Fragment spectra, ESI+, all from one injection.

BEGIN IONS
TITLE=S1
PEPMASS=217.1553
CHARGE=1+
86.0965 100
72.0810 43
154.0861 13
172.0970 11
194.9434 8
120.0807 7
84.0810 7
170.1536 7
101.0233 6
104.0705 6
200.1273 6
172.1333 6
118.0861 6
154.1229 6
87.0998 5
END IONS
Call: Level 3: related to the [M+H]+ ion of H-Leu-Ile-OH, CCC(C)C(NC(=O)C(N)CC(C)C)C(=O)O, with -C2H4 (-28.0313 Da). Ion C10H21N2O3+, neutral C10H20N2O3. Treat the relationship as a lead only. RT = 1.3 min.
Assigned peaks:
- 120.0807: C8H10N+ loss of C2H11NO3
- 118.0861: C5H12NO2+ loss of C5H9NO
- 104.0705: C4H10NO2+
- 86.0965: C5H12N+
- 84.0810: C5H10N+
- 72.0810: C4H10N+

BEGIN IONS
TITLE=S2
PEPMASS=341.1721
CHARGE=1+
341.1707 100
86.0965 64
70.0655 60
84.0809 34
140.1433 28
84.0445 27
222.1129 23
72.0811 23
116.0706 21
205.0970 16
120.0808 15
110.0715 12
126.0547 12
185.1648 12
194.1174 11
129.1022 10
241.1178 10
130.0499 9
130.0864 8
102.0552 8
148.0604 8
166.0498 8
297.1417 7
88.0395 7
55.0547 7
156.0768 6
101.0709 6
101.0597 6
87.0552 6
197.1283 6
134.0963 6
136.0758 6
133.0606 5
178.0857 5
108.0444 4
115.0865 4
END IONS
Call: The ion is C16H25N2O6+. RT = 1.8 min.
Assigned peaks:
- 341.1707: precursor
- 241.1178: C11H17N2O4+
- 222.1129: C12H16NO3+
- 205.0970: C11H13N2O2+
- 197.1283: C10H17N2O2+
- 194.1174: C11H16NO2+
- 185.1648: C10H21N2O+
- 178.0857: C10H12NO2+
- 166.0498: C8H8NO3+
- 148.0604: C5H10NO4+
- 140.1433: C9H18N+
- 136.0758: C8H10NO+
- 134.0963: C9H12N+
- 133.0606: C4H9N2O3+
- 130.0864: C6H12NO2+
- 130.0499: C5H8NO3+
- 129.1022: C6H13N2O+
- 126.0547: C6H8NO2+
- 120.0808: C8H10N+
- 116.0706: C5H10NO2+
- 115.0865: C5H11N2O+
- 108.0444: C6H6NO+
- 102.0552: C4H8NO2+
- 101.0709: C4H9N2O+
- 101.0597: C5H9O2+
- 88.0395: C3H6NO2+
- 87.0552: C3H7N2O+
- 86.0965: C5H12N+
- 84.0809: C5H10N+
- 84.0445: C4H6NO+
- 72.0811: C4H10N+
- 70.0655: C4H8N+
- 55.0547: C4H7+
Ranked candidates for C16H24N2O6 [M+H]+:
- Miridesap, O=C(O)C1CCCN1C(=O)CCCCC(=O)N1CCCC1C(=O)O 11%
- not listed 89%

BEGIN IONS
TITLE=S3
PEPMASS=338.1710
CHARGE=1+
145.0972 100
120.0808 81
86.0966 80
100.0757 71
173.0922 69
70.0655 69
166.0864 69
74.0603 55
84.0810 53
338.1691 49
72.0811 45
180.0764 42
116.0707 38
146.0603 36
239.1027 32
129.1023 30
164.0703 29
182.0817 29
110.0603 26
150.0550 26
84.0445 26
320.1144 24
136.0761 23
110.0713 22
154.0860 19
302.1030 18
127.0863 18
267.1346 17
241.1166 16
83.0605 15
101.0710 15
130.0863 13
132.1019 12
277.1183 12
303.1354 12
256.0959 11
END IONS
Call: C16H24N3O5+; most likely C16H23N3O5 as [M+H]+. No structure assigned. RT = 1.5 min.
Assigned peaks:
- 338.1691: precursor
- 303.1354: C16H19N2O4+ loss of H2O + NH3
- 277.1183: C14H17N2O4+ loss of C2H7NO
- 267.1346: C13H19N2O4+ loss of C3H5NO
- 256.0959: C15H14NO3+ loss of CH10N2O2
- 239.1027: C11H15N2O4+ loss of C5H9NO
- 182.0817: C9H12NO3+
- 180.0764: C8H10N3O2+
- 173.0922: C7H13N2O3+
- 166.0864: C9H12NO2+
- 164.0703: C9H10NO2+
- 154.0860: C8H12NO2+
- 150.0550: C8H8NO2+
- 146.0603: C9H8NO+
- 145.0972: C6H13N2O2+
- 136.0761: C8H10NO+
- 132.1019: C6H14NO2+
- 130.0863: C6H12NO2+
- 129.1023: C6H13N2O+
- 127.0863: C6H11N2O+
- 120.0808: C8H10N+
- 116.0707: C5H10NO2+
- 110.0713: C5H8N3+
- 110.0603: C6H8NO+
- 101.0710: C4H9N2O+
- 100.0757: C5H10NO+
- 86.0966: C5H12N+
- 84.0810: C5H10N+
- 84.0445: C4H6NO+
- 83.0605: C4H7N2+
- 74.0603: C3H8NO+
- 72.0811: C4H10N+
- 70.0655: C4H8N+

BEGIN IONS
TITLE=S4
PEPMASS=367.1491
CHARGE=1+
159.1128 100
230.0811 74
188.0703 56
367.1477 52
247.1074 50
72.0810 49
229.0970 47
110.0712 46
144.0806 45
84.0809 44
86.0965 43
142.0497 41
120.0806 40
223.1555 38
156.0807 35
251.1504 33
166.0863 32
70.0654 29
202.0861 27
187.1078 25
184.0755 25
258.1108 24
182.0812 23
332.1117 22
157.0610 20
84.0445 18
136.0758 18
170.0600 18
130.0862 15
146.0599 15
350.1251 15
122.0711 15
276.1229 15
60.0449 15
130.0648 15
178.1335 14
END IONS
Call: C17H23N2O7+; most likely C17H22N2O7 as [M+H]+. No structure assigned. RT = 1.1 min.
Assigned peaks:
- 367.1477: precursor
- 350.1251: C17H20NO7+ loss of NH3
- 332.1117: C17H18NO6+ loss of H2O + NH3
- 276.1229: C15H18NO4+ loss of C2H5NO3
- 258.1108: C12H18O6+•
- 251.1504: C14H21NO3+•
- 247.1074: C13H15N2O3+
- 230.0811: C13H12NO3+
- 229.0970: C13H13N2O2+
- 223.1555: C13H21NO2+•
- 202.0861: C12H12NO2+
- 188.0703: C11H10NO2+
- 187.1078: C8H15N2O3+
- 184.0755: C12H10NO+
- 182.0812: C9H12NO3+
- 170.0600: C11H8NO+
- 166.0863: C9H12NO2+
- 159.1128: C7H15N2O2+
- 157.0610: C6H9N2O3+
- 156.0807: C11H10N+
- 146.0599: C9H8NO+
- 144.0806: C10H10N+
- 142.0497: C6H8NO3+
- 136.0758: C8H10NO+
- 130.0862: C6H12NO2+
- 130.0648: C9H8N+
- 120.0806: C8H10N+
- 86.0965: C5H12N+
- 84.0809: C5H10N+
- 84.0445: C4H6NO+
- 72.0810: C4H10N+
- 70.0654: C4H8N+
- 60.0449: C2H6NO+
Ranked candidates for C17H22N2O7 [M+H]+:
- 1-beta-D-Glucopyranosyl-L-tryptophan, NC(Cc1cn(C2OC(CO)C(O)C(O)C2O)c2ccccc12)C(=O)O 8%
- Tryptophan 2-C-mannoside, NC(Cc1c(C2OC(CO)C(O)C(O)C2O)[nH]c2ccccc12)C(=O)O 5%
- not listed 87%

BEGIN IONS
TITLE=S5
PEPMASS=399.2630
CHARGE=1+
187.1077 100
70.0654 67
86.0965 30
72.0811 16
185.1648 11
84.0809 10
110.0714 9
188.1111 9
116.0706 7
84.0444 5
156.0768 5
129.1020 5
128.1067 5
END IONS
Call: C19H35N4O5+; most likely C19H34N4O5 as [M+H]+. No structure assigned. RT = 1.5 min.
Assigned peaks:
- 187.1077: C8H15N2O3+
- 185.1648: C10H21N2O+
- 156.0768: C6H10N3O2+
- 129.1020: C6H13N2O+
- 128.1067: C7H14NO+
- 116.0706: C5H10NO2+
- 110.0714: C5H8N3+
- 86.0965: C5H12N+
- 84.0809: C5H10N+
- 84.0444: C4H6NO+
- 72.0811: C4H10N+
- 70.0654: C4H8N+
Ranked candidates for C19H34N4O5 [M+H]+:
- CC(C)CC(N)C(=O)NC(C(=O)N1CCCC1C(=O)NC(C)C(=O)O)C(C)C (in silico) 6%
- CCC(C)C(N)C(=O)NC(C(=O)N1CCCC1C(=O)NC(C)C(=O)O)C(C)C (in silico) 4%
- CCC(C)C(NC(=O)C(N)C(C)C)C(=O)N1CCCC1C(=O)NC(C)C(=O)O (in silico) 4%
- not listed 86%

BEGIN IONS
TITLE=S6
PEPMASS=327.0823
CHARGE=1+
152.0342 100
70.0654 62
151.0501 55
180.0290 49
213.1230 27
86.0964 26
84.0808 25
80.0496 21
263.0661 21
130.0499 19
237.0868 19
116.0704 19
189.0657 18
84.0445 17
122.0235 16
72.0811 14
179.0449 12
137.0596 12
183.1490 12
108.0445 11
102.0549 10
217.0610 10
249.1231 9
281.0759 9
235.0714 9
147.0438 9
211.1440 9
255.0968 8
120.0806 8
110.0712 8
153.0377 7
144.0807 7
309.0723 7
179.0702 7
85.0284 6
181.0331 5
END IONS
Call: C13H15N2O8+; most likely C13H14N2O8 as [M+H]+. No structure assigned. RT = 1.2 min.
Assigned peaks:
- 309.0723: C13H13N2O7+ loss of H2O
- 281.0759: C12H13N2O6+ loss of CH2O2
- 263.0661: C12H11N2O5+ loss of CH2O2 + H2O
- 255.0968: C11H15N2O5+ loss of C2O3
- 237.0868: C11H13N2O4+ loss of C2H2O4
- 235.0714: C11H11N2O4+ loss of C2H4O4
- 217.0610: C11H9N2O3+
- 189.0657: C10H9N2O2+
- 180.0290: C8H6NO4+
- 179.0702: C10H11O3+
- 179.0449: C8H7N2O3+
- 152.0342: C7H6NO3+
- 151.0501: C7H7N2O2+
- 147.0438: C9H7O2+
- 144.0807: C10H10N+
- 137.0596: C8H9O2+
- 130.0499: C5H8NO3+
- 122.0235: C6H4NO2+
- 120.0806: C8H10N+
- 116.0704: C5H10NO2+
- 108.0445: C6H6NO+
- 102.0549: C4H8NO2+
- 85.0284: C4H5O2+
- 84.0808: C5H10N+
- 84.0445: C4H6NO+
- 80.0496: C5H6N+
- 72.0811: C4H10N+
- 70.0654: C4H8N+

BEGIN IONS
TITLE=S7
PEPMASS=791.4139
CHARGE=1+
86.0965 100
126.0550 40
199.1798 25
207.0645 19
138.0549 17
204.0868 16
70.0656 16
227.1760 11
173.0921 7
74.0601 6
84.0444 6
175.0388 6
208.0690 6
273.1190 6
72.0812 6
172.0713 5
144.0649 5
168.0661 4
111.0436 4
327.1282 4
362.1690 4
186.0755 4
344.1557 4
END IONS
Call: The ion is C33H59N8O14+. RT = 1.7 min.
Assigned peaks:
- 227.1760: C12H23N2O2+
- 207.0645: C11H11O4+
- 199.1798: C11H23N2O+
- 186.0755: C8H12NO4+
- 175.0388: C10H7O3+
- 173.0921: C7H13N2O3+
- 172.0713: C6H10N3O3+
- 168.0661: C8H10NO3+
- 144.0649: C6H10NO3+
- 138.0549: C7H8NO2+
- 126.0550: C6H8NO2+
- 111.0436: C6H7O2+
- 86.0965: C5H12N+
- 84.0444: C4H6NO+
- 74.0601: C3H8NO+
- 72.0812: C4H10N+
- 70.0656: C4H8N+

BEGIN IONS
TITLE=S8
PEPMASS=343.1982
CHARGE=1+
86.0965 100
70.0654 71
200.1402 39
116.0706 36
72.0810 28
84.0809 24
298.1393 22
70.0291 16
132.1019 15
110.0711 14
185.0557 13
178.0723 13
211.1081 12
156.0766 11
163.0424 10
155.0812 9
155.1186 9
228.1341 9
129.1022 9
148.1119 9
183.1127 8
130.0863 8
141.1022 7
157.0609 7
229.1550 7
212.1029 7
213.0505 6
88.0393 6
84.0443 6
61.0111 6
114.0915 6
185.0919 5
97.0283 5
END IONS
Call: C15H27N4O5+; most likely C15H26N4O5 as [M+H]+. No structure assigned. Likely class: Carboxylic acids and derivatives. RT = 1.3 min.
Assigned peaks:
- 298.1393: C13H20N3O5+ loss of C2H7N
- 229.1550: C11H21N2O3+
- 228.1341: C10H18N3O3+
- 213.0505: C8H9N2O5+
- 212.1029: C9H14N3O3+
- 211.1081: C10H15N2O3+
- 200.1402: C9H18N3O2+
- 185.0919: C8H13N2O3+
- 185.0557: C7H9N2O4+
- 183.1127: C9H15N2O2+
- 157.0609: C6H9N2O3+
- 156.0766: C6H10N3O2+
- 155.1186: C8H15N2O+
- 155.0812: C7H11N2O2+
- 148.1119: C10H14N+
- 141.1022: C7H13N2O+
- 132.1019: C6H14NO2+
- 130.0863: C6H12NO2+
- 129.1022: C6H13N2O+
- 116.0706: C5H10NO2+
- 114.0915: C6H12NO+
- 110.0711: C5H8N3+
- 97.0283: C5H5O2+
- 88.0393: C3H6NO2+
- 86.0965: C5H12N+
- 84.0809: C5H10N+
- 84.0443: C4H6NO+
- 72.0810: C4H10N+
- 70.0654: C4H8N+
- 70.0291: C3H4NO+
Ranked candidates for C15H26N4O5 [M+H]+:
- Asn-Ile-Pro, CCC(C)C(NC(=O)C(N)CC(N)=O)C(=O)N1CCCC1C(=O)O 11%
- Asn-Leu-Pro, CC(C)CC(NC(=O)C(N)CC(N)=O)C(=O)N1CCCC1C(=O)O 6%
- not listed 83%

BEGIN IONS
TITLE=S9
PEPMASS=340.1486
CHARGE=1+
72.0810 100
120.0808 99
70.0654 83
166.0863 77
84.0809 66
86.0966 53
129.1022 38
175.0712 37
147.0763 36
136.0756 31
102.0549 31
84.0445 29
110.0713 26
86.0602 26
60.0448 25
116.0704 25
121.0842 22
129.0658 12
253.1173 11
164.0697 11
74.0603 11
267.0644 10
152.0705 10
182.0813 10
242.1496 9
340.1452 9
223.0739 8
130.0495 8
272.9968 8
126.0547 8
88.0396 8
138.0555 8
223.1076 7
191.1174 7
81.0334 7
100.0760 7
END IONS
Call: C15H22N3O6+; most likely C15H21N3O6 as [M+H]+. No structure assigned. RT = 1.2 min.
Assigned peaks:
- 253.1173: C12H17N2O4+ loss of C3H5NO2
- 242.1496: C11H20N3O3+ loss of C4H2O3
- 223.1076: C11H15N2O3+
- 191.1174: C11H15N2O+
- 182.0813: C9H12NO3+
- 175.0712: C6H11N2O4+
- 166.0863: C9H12NO2+
- 164.0697: C9H10NO2+
- 152.0705: C8H10NO2+
- 147.0763: C5H11N2O3+
- 138.0555: C7H8NO2+
- 136.0756: C8H10NO+
- 130.0495: C5H8NO3+
- 129.1022: C6H13N2O+
- 129.0658: C5H9N2O2+
- 126.0547: C6H8NO2+
- 120.0808: C8H10N+
- 116.0704: C5H10NO2+
- 110.0713: C5H8N3+
- 102.0549: C4H8NO2+
- 100.0760: C5H10NO+
- 88.0396: C3H6NO2+
- 86.0966: C5H12N+
- 86.0602: C4H8NO+
- 84.0809: C5H10N+
- 84.0445: C4H6NO+
- 81.0334: C5H5O+
- 74.0603: C3H8NO+
- 72.0810: C4H10N+
- 70.0654: C4H8N+
- 60.0448: C2H6NO+
Ranked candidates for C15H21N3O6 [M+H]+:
- Ser-Ser-Phe, NC(CO)C(=O)NC(CO)C(=O)NC(Cc1ccccc1)C(=O)O 47%
- not listed 53%

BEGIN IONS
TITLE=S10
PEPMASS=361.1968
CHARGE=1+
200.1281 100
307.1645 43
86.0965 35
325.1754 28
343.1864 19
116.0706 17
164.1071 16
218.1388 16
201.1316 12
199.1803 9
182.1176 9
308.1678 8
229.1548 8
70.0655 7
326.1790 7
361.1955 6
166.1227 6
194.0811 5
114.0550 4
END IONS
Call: C16H29N2O7+; most likely C16H28N2O7 as [M+H]+. No structure assigned. RT = 1.4 min.
Assigned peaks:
- 361.1955: precursor
- 343.1864: C16H27N2O6+ loss of H2O
- 325.1754: C16H25N2O5+ loss of 2 H2O
- 307.1645: C16H23N2O4+ loss of 3 H2O
- 229.1548: C11H21N2O3+
- 218.1388: C10H20NO4+
- 200.1281: C10H18NO3+
- 199.1803: C11H23N2O+
- 194.0811: C10H12NO3+
- 182.1176: C10H16NO2+
- 166.1227: C10H16NO+
- 164.1071: C10H14NO+
- 116.0706: C5H10NO2+
- 114.0550: C5H8NO2+
- 86.0965: C5H12N+
- 70.0655: C4H8N+

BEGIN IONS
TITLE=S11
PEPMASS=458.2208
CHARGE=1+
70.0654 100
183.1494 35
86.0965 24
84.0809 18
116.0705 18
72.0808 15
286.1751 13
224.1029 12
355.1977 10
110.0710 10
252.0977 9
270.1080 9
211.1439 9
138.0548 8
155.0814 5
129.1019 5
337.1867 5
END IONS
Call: C19H32N5O8+; most likely C19H31N5O8 as [M+H]+. No structure assigned. RT = 1.3 min.
Assigned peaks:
- 355.1977: C16H27N4O5+
- 286.1751: C13H24N3O4+
- 270.1080: C11H16N3O5+
- 252.0977: C11H14N3O4+
- 224.1029: C10H14N3O3+
- 211.1439: C11H19N2O2+
- 183.1494: C10H19N2O+
- 155.0814: C7H11N2O2+
- 138.0548: C7H8NO2+
- 129.1019: C6H13N2O+
- 116.0705: C5H10NO2+
- 110.0710: C5H8N3+
- 86.0965: C5H12N+
- 84.0809: C5H10N+
- 72.0808: C4H10N+
- 70.0654: C4H8N+

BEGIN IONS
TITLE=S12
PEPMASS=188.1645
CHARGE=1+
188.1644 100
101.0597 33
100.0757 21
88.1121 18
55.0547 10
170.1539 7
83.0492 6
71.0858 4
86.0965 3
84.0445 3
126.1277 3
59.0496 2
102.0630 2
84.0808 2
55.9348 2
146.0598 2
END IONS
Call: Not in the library, but it fragments like 4-aminovaleric acid betaine (CC(CCC(=O)[O-])[N+](C)(C)C) offset by +28.0313 = +C2H4. Likely C10H21NO2, observed as [M+H]+. The scaffold is a hypothesis. RT = 1.4 min.
Assigned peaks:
- 188.1644: precursor
- 101.0597: C5H9O2+ loss of C5H13N
- 100.0757: C5H10NO+ loss of C5H12O
- 88.1121: C5H14N+
- 83.0492: C5H7O+
- 71.0858: C5H11+
- 59.0496: C3H7O+
- 55.0547: C4H7+

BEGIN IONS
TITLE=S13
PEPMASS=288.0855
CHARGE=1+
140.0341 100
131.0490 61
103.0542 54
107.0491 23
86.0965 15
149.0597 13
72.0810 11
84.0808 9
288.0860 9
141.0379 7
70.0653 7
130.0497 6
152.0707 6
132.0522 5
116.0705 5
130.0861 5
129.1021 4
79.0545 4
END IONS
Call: C15H14NO5+; most likely C15H13NO5 as [M+H]+. No structure assigned. RT = 1.3 min.
Assigned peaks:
- 288.0860: precursor
- 152.0707: C8H10NO2+
- 149.0597: C9H9O2+
- 140.0341: C6H6NO3+
- 131.0490: C9H7O+
- 130.0497: C5H8NO3+
- 107.0491: C7H7O+
- 103.0542: C8H7+
- 79.0545: C6H7+
- 70.0653: C4H8N+
Ranked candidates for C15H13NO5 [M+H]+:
- O=C(OC(Cc1ccccc1)C(=O)O)c1cccnc1O (in silico) 17%
- O=C(O)c1ccc(=O)n(C(Cc2ccccc2)C(=O)O)c1 10%
- not listed 73%

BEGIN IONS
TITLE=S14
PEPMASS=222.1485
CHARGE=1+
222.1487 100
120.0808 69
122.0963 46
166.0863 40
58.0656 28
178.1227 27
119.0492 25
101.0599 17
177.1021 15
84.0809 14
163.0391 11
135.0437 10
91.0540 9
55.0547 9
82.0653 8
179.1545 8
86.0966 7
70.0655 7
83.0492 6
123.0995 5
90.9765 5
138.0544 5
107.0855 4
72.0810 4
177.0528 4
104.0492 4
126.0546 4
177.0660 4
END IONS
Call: The ion is C13H20NO2+. RT = 1.2 min.
Assigned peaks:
- 222.1487: precursor
- 178.1227: C11H16NO+ loss of C2H4O
- 166.0863: C9H12NO2+ loss of C4H8
- 138.0544: C7H8NO2+ loss of C6H12
- 135.0437: C8H7O2+ loss of C5H13N
- 126.0546: C6H8NO2+ loss of C7H12
- 122.0963: C8H12N+
- 120.0808: C8H10N+
- 119.0492: C8H7O+
- 107.0855: C8H11+
- 104.0492: C7H6N+
- 101.0599: C5H9O2+
- 91.0540: C7H7+
- 86.0966: C5H12N+
- 84.0809: C5H10N+
- 83.0492: C5H7O+
- 82.0653: C5H8N+
- 72.0810: C4H10N+
- 70.0655: C4H8N+
- 58.0656: C3H8N+
- 55.0547: C4H7+

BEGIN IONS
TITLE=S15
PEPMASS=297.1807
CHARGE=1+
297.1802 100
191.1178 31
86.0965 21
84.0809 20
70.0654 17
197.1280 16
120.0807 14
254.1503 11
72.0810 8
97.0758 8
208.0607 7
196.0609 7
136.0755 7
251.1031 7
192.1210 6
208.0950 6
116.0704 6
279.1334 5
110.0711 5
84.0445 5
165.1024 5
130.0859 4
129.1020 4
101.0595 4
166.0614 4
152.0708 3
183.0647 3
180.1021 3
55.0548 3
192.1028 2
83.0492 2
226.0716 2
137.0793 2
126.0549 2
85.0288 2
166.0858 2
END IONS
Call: The ion is C15H25N2O4+. RT = 1.4 min.
Assigned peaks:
- 297.1802: precursor
- 254.1503: C14H22O4+•
- 197.1280: C10H17N2O2+
- 196.0609: C9H10NO4+
- 192.1028: C11H14NO2+
- 191.1178: C11H15N2O+
- 183.0647: C9H11O4+
- 180.1021: C10H14NO2+
- 166.0858: C9H12NO2+
- 166.0614: C9H10O3+•
- 165.1024: C9H13N2O+
- 152.0708: C8H10NO2+
- 136.0755: C8H10NO+
- 130.0859: C6H12NO2+
- 129.1020: C6H13N2O+
- 126.0549: C6H8NO2+
- 120.0807: C8H10N+
- 116.0704: C5H10NO2+
- 101.0595: C5H9O2+
- 97.0758: C5H9N2+
- 86.0965: C5H12N+
- 85.0288: C4H5O2+
- 84.0809: C5H10N+
- 84.0445: C4H6NO+
- 83.0492: C5H7O+
- 72.0810: C4H10N+
- 70.0654: C4H8N+
- 55.0548: C4H7+

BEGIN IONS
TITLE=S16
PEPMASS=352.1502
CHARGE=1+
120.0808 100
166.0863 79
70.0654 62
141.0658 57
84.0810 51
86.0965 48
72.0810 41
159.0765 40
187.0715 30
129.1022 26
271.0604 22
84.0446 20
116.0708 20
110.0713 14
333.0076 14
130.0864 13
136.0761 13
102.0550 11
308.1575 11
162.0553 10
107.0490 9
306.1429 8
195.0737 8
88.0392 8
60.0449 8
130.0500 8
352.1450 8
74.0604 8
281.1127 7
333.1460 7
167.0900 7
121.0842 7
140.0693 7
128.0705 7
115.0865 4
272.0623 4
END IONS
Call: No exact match. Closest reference: Glu-Val-Phe, CC(C)C(NC(=O)C(N)CCC(=O)O)C(=O)NC(Cc1ccccc1)C(=O)O ([M+H]+ 394.1973), shifted by -42.0470 (-C3H6). Formula C16H21N3O6, [M+H]+. The formula is firmer than the structure. RT = 1.4 min.
Assigned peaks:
- 187.0715: C7H11N2O4+
- 166.0863: C9H12NO2+
- 159.0765: C6H11N2O3+
- 141.0658: C6H9N2O2+
- 136.0761: C8H10NO+
- 130.0500: C5H8NO3+
- 129.1022: C6H13N2O+
- 120.0808: C8H10N+
- 116.0708: C5H10NO2+
- 110.0713: C5H8N3+
- 102.0550: C4H8NO2+
- 86.0965: C5H12N+
- 84.0810: C5H10N+
- 84.0446: C4H6NO+
- 74.0604: C3H8NO+
- 72.0810: C4H10N+
- 70.0654: C4H8N+
- 60.0449: C2H6NO+

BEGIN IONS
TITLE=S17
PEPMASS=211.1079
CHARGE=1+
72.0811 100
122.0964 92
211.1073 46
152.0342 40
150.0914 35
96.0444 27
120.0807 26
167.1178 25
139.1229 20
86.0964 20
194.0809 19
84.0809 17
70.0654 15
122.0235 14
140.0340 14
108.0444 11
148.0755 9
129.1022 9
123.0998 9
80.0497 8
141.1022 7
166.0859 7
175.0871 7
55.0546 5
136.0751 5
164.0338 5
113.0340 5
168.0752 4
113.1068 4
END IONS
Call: The ion is C10H15N2O3+. RT = 1.3 min.
Assigned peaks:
- 211.1073: precursor
- 194.0809: C10H12NO3+ loss of NH3
- 175.0871: C10H11N2O+ loss of 2 H2O
- 167.1178: C9H15N2O+ loss of CO2
- 166.0859: C9H12NO2+ loss of CH3NO
- 152.0342: C7H6NO3+ loss of C3H9N
- 150.0914: C9H12NO+ loss of CH3NO2
- 148.0755: C9H10NO+ loss of CH5NO2
- 141.1022: C7H13N2O+ loss of C3H2O2
- 140.0340: C6H6NO3+ loss of C4H9N
- 139.1229: C8H15N2+ loss of C2O3
- 136.0751: C8H10NO+ loss of C2H5NO2
- 129.1022: C6H13N2O+ loss of C4H2O2
- 122.0964: C8H12N+ loss of C2H3NO3
- 122.0235: C6H4NO2+ loss of C4H11NO
- 120.0807: C8H10N+ loss of C2H5NO3
- 113.1068: C6H13N2+ loss of C4H2O3
- 113.0340: C4H5N2O2+ loss of C6H10O
- 108.0444: C6H6NO+
- 96.0444: C5H6NO+
- 86.0964: C5H12N+
- 84.0809: C5H10N+
- 80.0497: C5H6N+
- 72.0811: C4H10N+
- 70.0654: C4H8N+
- 55.0546: C4H7+

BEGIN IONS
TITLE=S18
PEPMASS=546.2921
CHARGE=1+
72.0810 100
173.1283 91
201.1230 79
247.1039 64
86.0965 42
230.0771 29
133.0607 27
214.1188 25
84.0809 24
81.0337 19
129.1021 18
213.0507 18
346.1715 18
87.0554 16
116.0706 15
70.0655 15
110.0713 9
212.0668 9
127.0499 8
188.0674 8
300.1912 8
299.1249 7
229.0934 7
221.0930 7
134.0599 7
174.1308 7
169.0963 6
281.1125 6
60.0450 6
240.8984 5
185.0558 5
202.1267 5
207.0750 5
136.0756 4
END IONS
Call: C22H40N7O9+; most likely C22H39N7O9 as [M+H]+. No structure assigned. RT = 1.1 min.
Assigned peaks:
- 346.1715: C13H24N5O6+
- 300.1912: C14H26N3O4+
- 281.1125: C13H17N2O5+
- 247.1039: C8H15N4O5+
- 229.0934: C8H13N4O4+
- 221.0930: C11H13N2O3+
- 214.1188: C9H16N3O3+
- 201.1230: C9H17N2O3+
- 185.0558: C7H9N2O4+
- 173.1283: C8H17N2O2+
- 169.0963: C8H13N2O2+
- 136.0756: C8H10NO+
- 134.0599: C8H8NO+
- 133.0607: C4H9N2O3+
- 129.1021: C6H13N2O+
- 127.0499: C5H7N2O2+
- 116.0706: C5H10NO2+
- 110.0713: C5H8N3+
- 87.0554: C3H7N2O+
- 86.0965: C5H12N+
- 84.0809: C5H10N+
- 81.0337: C5H5O+
- 72.0810: C4H10N+
- 70.0655: C4H8N+
- 60.0450: C2H6NO+

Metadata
Sample origin: Mus musculus
Acquired on: Q Exactive
Study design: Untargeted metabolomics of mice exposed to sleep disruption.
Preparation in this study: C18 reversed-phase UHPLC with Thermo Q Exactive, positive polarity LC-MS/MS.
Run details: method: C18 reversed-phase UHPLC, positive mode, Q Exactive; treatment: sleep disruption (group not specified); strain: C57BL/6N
Study: ONR MouseStudy
